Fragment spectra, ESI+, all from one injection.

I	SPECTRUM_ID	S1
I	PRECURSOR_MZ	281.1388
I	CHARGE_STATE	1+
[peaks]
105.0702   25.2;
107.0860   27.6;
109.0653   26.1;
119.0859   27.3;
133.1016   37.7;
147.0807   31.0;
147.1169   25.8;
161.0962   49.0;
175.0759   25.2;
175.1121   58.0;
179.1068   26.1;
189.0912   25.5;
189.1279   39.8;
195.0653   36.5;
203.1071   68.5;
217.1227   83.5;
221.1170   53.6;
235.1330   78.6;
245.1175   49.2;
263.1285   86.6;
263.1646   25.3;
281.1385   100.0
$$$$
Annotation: Level 3: related to the [M+H-H2O]+ ion of artemisinin, CC1CCC2C(C)C(=O)OC3OC4(C)CCC1C32OO4, with +O (+15.9949 Da). (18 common, 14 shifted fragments) Ion formula C15H21O5+. The link is tentative. RT = 232 s.
Peak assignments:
- 105.0702 = C8H9+ loss of C7H12O5
- 107.0860 = C8H11+ loss of C7H10O5
- 109.0653 = C7H9O+ loss of C8H12O4
- 119.0859 = C9H11+ loss of C6H10O5
- 133.1016 = C10H13+ loss of C5H8O5
- 147.0807 = C10H11O+ loss of C5H10O4
- 161.0962 = C11H13O+ loss of C4H8O4
- 175.0759 = C11H11O2+ loss of C4H10O3
- 175.1121 = C12H15O+ loss of C3H6O4
- 179.1068 = C11H15O2+ loss of C4H6O3
- 189.0912 = C12H13O2+ loss of C3H8O3
- 189.1279 = C13H17O+ loss of C2H4O4
- 203.1071 = C13H15O2+ loss of C2H6O3
- 217.1227 = C14H17O2+ loss of CH2O2 + H2O
- 221.1170 = C13H17O3+ loss of C2H4O2
- 235.1330 = C14H19O3+ loss of CH2O2
- 245.1175 = C15H17O3+ loss of 2 H2O
- 263.1285 = C15H19O4+ loss of H2O
- 281.1385 = precursor

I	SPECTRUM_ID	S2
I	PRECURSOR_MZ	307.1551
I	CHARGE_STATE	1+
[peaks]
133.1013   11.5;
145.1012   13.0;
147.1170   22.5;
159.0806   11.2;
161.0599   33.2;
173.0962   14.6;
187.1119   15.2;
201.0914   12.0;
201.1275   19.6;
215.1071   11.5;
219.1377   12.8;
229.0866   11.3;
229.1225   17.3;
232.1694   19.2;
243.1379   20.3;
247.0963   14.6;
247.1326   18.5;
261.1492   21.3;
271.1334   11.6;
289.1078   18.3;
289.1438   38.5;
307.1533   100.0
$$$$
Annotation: The ion is C17H23O5+. Confidence 1.00. RT = 233 s.
Peak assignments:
- 133.1013 = C10H13+ loss of C7H10O5
- 145.1012 = C11H13+ loss of C6H10O5
- 147.1170 = C11H15+ loss of C6H8O5
- 159.0806 = C11H11O+ loss of C6H12O4
- 161.0599 = C10H9O2+ loss of C7H14O3
- 173.0962 = C12H13O+ loss of C5H10O4
- 187.1119 = C13H15O+ loss of C4H8O4
- 201.0914 = C13H13O2+ loss of C4H10O3
- 201.1275 = C14H17O+ loss of C3H6O4
- 215.1071 = C14H15O2+ loss of C3H8O3
- 219.1377 = C14H19O2+ loss of C3H4O3
- 229.0866 = C14H13O3+ loss of C3H10O2
- 229.1225 = C15H17O2+ loss of C2H6O3
- 243.1379 = C16H19O2+ loss of CH2O2 + H2O
- 247.0963 = C14H15O4+ loss of C3H8O
- 247.1326 = C15H19O3+ loss of C2H4O2
- 261.1492 = C16H21O3+ loss of CH2O2
- 271.1334 = C17H19O3+ loss of 2 H2O
- 289.1438 = C17H21O4+ loss of H2O
- 307.1533 = precursor

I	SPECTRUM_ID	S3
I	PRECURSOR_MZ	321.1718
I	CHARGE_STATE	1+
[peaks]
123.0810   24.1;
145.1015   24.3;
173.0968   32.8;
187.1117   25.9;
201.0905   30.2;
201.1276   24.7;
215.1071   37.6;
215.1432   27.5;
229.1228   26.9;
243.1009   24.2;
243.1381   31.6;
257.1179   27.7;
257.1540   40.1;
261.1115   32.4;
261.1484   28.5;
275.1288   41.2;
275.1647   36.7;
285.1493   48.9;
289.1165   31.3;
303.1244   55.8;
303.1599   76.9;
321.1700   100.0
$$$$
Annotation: The ion is C18H25O5+. Confidence 1.00. RT = 233 s.
Peak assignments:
- 123.0810 = C8H11O+ loss of C10H14O4
- 145.1015 = C11H13+ loss of C7H12O5
- 173.0968 = C12H13O+ loss of C6H12O4
- 187.1117 = C13H15O+ loss of C5H10O4
- 201.1276 = C14H17O+ loss of C4H8O4
- 215.1071 = C14H15O2+ loss of C4H10O3
- 215.1432 = C15H19O+ loss of C3H6O4
- 229.1228 = C15H17O2+ loss of C3H8O3
- 243.1381 = C16H19O2+ loss of C2H6O3
- 257.1179 = C16H17O3+ loss of C2H8O2
- 257.1540 = C17H21O2+ loss of CH2O2 + H2O
- 261.1484 = C16H21O3+ loss of C2H4O2
- 275.1288 = C16H19O4+ loss of C2H6O
- 275.1647 = C17H23O3+ loss of CH2O2
- 285.1493 = C18H21O3+ loss of 2 H2O
- 303.1599 = C18H23O4+ loss of H2O
- 321.1700 = precursor

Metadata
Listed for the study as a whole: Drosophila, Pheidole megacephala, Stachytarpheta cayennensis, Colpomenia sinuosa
Acquired on: Q Exactive
Sample: material: seawater dissolved organic matter; method: C18 reverse phase, positive mode, Q Exactive; extract: methanol (100%); latitude and longitude as deposited: 21.62 N, 158.01 W
Project: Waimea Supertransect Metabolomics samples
